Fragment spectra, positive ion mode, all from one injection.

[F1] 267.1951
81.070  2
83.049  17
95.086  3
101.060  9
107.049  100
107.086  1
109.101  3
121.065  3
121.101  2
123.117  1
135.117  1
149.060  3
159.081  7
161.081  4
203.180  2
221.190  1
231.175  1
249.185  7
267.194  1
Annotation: The ion is C16H27O3+. Elutes at 4.3 min.
Peak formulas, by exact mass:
267.194 precursor
249.185 C16H25O2+ (H2O lost)
107.049 C7H7O+
101.060 C5H9O2+
83.049 C5H7O+

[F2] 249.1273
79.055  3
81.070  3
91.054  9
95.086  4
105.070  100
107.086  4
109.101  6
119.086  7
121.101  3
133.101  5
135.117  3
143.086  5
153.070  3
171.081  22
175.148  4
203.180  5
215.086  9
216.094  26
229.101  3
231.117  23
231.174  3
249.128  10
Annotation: The ion is C18H17O+. Elutes at 4.4 min.
Peak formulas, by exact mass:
249.128 precursor
231.117 C18H15+ (H2O lost)
216.094 C17H12+•
215.086 C17H11+ (CH6O lost)
171.081 C12H11O+ (C6H6 lost)
143.086 C11H11+
133.101 C10H13+
119.086 C9H11+
105.070 C8H9+
95.086 C7H11+
91.054 C7H7+

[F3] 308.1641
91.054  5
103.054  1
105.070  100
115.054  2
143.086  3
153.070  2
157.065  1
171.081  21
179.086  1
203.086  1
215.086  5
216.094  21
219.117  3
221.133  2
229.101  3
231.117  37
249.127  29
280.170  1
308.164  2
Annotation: Tentative composition C20H22NO2+. Elutes at 4.4 min.
Peak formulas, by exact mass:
308.164 precursor
249.127 C18H17O+ (C2H5NO lost)
231.117 C18H15+ (C2H7NO2 lost)
216.094 C17H12+•
215.086 C17H11+ (C3H11NO2 lost)
171.081 C12H11O+
105.070 C8H9+
91.054 C7H7+

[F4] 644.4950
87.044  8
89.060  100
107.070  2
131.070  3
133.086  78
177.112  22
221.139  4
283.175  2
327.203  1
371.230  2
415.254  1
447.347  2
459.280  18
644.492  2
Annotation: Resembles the [M+NH4]+ spectrum of Polidocanol (CCCCCCCCCCCCOCCOCCOCCOCCOCCOCCOCCOCCOCCO, m/z 600.4681); the precursor differs by +C2H4O. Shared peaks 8, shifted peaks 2. Formula C32H66O11, [M+NH4]+. The scaffold is a hypothesis. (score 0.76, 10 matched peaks). Elutes at 5.6 min.
Peak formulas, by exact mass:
644.492 precursor
459.280 C20H43O11+
415.254 C18H39O10+
283.175 C12H27O7+
221.139 C10H21O5+
177.112 C8H17O4+
133.086 C6H13O3+
131.070 C6H11O3+
107.070 C4H11O3+
89.060 C4H9O2+
87.044 C4H7O2+

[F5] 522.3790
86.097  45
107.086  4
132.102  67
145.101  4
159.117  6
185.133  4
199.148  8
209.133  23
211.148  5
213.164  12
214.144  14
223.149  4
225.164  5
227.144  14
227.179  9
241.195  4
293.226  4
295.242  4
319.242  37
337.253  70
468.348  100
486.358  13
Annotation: [M+H]+ of C30H51NO6: Leucocholic acid, CC(C)CC(NC(=O)CCC(C)C1CCC2C3C(O)CC4CC(O)CCC4(C)C3CC(O)C12C)C(=O)O, or an isomer much like it. Likely class: Steroids and steroid derivatives. Elutes at 4.2 min.
Peak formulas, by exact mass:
486.358 C30H48NO4+ (2 H2O lost)
468.348 C30H46NO3+ (3 H2O lost)
227.179 C17H23+
227.144 C16H19O+
225.164 C17H21+
223.149 C17H19+
214.144 C11H20NO3+
213.164 C16H21+
211.148 C16H19+
209.133 C16H17+
199.148 C15H19+
185.133 C14H17+
159.117 C12H15+
145.101 C11H13+
132.102 C6H14NO2+
107.086 C8H11+
86.097 C5H12N+
Possible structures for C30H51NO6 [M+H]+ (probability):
Leucocholic acid, CC(C)CC(NC(=O)CCC(C)C1CCC2C3C(O)CC4CC(O)CCC4(C)C3CC(O)C12C)C(=O)O, p=0.08
Ile-CA, CCC(C)C(NC(=O)CCC(C)C1CCC2C3C(O)CC4CC(O)CCC4(C)C3CC(O)C12C)C(=O)O, p=0.06
CC(CCC(=O)NCCCCCC(=O)O)C1CCC2C3C(O)CC4CC(O)CCC4(C)C3CC(O)C12C, p=0.06
CCC(C)C(NC(=O)CCC(C)C1CCC2C3CC(O)C4CC(O)CCC4(C)C3CC(O)C12C)C(=O)O, p=0.03
COC(=O)C(NC(=O)CCC(C)C1CCC2C3C(O)CC4CC(O)CCC4(C)C3CC(O)C12C)C(C)C, p=0.03
none of these, p=0.74

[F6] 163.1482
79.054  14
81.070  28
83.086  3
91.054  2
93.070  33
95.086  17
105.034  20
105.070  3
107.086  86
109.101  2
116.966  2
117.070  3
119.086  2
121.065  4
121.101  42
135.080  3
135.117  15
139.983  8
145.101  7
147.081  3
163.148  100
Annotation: The ion is C12H19+. Elutes at 3.9 min.
Peak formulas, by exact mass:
163.148 precursor
135.117 C10H15+ (C2H4 lost)
121.101 C9H13+ (C3H6 lost)
107.086 C8H11+ (C4H8 lost)
95.086 C7H11+ (C5H8 lost)
93.070 C7H9+ (C5H10 lost)
81.070 C6H9+ (C6H10 lost)
79.054 C6H7+ (C6H12 lost)

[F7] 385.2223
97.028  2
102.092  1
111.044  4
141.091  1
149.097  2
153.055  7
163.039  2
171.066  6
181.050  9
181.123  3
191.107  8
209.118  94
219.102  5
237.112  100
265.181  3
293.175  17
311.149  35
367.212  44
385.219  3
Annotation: The ion is C20H33O7+. Elutes at 3.9 min.
Peak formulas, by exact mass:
385.219 precursor
367.212 C20H31O6+ (H2O lost)
311.149 C16H23O6+ (C4H10O lost)
293.175 C17H25O4+ (C3H8O3 lost)
237.112 C13H17O4+
209.118 C12H17O3+
191.107 C12H15O2+
181.050 C9H9O4+
171.066 C8H11O4+
153.055 C8H9O3+

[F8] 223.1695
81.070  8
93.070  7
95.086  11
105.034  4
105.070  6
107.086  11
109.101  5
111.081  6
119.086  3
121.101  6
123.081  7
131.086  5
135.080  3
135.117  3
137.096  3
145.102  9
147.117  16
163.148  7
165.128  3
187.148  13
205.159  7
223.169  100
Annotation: The ion is C14H23O2+. Elutes at 3.9 min.
Peak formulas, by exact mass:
223.169 precursor
205.159 C14H21O+ (H2O lost)
187.148 C14H19+ (2 H2O lost)
165.128 C11H17O+ (C3H6O lost)
163.148 C12H19+ (C2H4O2 lost)
147.117 C11H15+ (C3H8O2 lost)
145.102 C11H13+ (C3H10O2 lost)
137.096 C9H13O+ (C5H10O lost)
135.117 C10H15+ (C4H8O2 lost)
135.080 C9H11O+ (C5H12O lost)
123.081 C8H11O+
121.101 C9H13+
119.086 C9H11+
111.081 C7H11O+
109.101 C8H13+
107.086 C8H11+
105.070 C8H9+
105.034 C7H5O+
95.086 C7H11+
93.070 C7H9+
81.070 C6H9+

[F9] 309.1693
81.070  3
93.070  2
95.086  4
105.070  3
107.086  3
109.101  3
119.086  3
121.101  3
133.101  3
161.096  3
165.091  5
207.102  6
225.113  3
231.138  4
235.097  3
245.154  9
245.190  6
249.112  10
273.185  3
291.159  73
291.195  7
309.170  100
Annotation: Likely formula C17H24O5 ([M+H]+, ion C17H25O5+). Elutes at 4.1 min.
Peak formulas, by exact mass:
309.170 precursor
291.159 C17H23O4+ (H2O lost)
249.112 C14H17O4+ (C3H8O lost)
245.154 C16H21O2+ (CH2O2 + H2O lost)
231.138 C15H19O2+ (C2H6O3 lost)
225.113 C12H17O4+ (C5H8O lost)
207.102 C12H15O3+
165.091 C10H13O2+
161.096 C11H13O+
121.101 C9H13+
119.086 C9H11+
109.101 C8H13+
95.086 C7H11+

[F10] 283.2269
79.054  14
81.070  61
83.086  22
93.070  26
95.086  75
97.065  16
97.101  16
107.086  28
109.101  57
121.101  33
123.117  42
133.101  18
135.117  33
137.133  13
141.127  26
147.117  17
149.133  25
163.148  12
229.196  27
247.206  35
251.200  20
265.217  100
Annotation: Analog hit: FA 18:2;O | [M+H]+ | delta -14.0157 | -CH2. (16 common, 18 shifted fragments) So [M+H]+ of C17H30O3. Likely change: one CH2 fewer (demethylated form or lower homolog). Treat the relationship as a lead only. Elutes at 5.0 min.
Peak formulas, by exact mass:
265.217 C17H29O2+ (H2O lost)
247.206 C17H27O+ (2 H2O lost)
229.196 C17H25+ (3 H2O lost)
163.148 C12H19+
149.133 C11H17+
147.117 C11H15+
137.133 C10H17+
135.117 C10H15+
133.101 C10H13+
123.117 C9H15+
121.101 C9H13+
109.101 C8H13+
107.086 C8H11+
97.101 C7H13+
97.065 C6H9O+
95.086 C7H11+
93.070 C7H9+
83.086 C6H11+
81.070 C6H9+
79.054 C6H7+

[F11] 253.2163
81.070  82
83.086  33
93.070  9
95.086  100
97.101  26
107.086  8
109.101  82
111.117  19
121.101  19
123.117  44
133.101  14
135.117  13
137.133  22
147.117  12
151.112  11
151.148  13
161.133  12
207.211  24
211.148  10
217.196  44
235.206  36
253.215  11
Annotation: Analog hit: FA 20:2 | [M+H]+ | delta -56.0626 | -C4H8. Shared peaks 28, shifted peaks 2. So [M+H]+ of C16H28O2. Reads as C4H8 fewer (shorter chain). Treat the relationship as a lead only. Elutes at 5.4 min.
Peak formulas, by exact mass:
253.215 precursor
235.206 C16H27O+ (H2O lost)
217.196 C16H25+ (2 H2O lost)
151.148 C11H19+
151.112 C10H15O+
137.133 C10H17+
135.117 C10H15+
133.101 C10H13+
123.117 C9H15+
121.101 C9H13+
111.117 C8H15+
109.101 C8H13+
107.086 C8H11+
97.101 C7H13+
95.086 C7H11+
93.070 C7H9+
83.086 C6H11+
81.070 C6H9+

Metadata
Source: Homo sapiens
Mass spectrometer: Q Exactive
Preparation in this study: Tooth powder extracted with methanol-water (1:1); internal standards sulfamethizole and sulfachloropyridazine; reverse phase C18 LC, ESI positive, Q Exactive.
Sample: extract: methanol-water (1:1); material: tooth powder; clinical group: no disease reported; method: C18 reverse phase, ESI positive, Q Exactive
Project: phase2 1000 teeth
Keywords: Teeth, Stains
MassIVE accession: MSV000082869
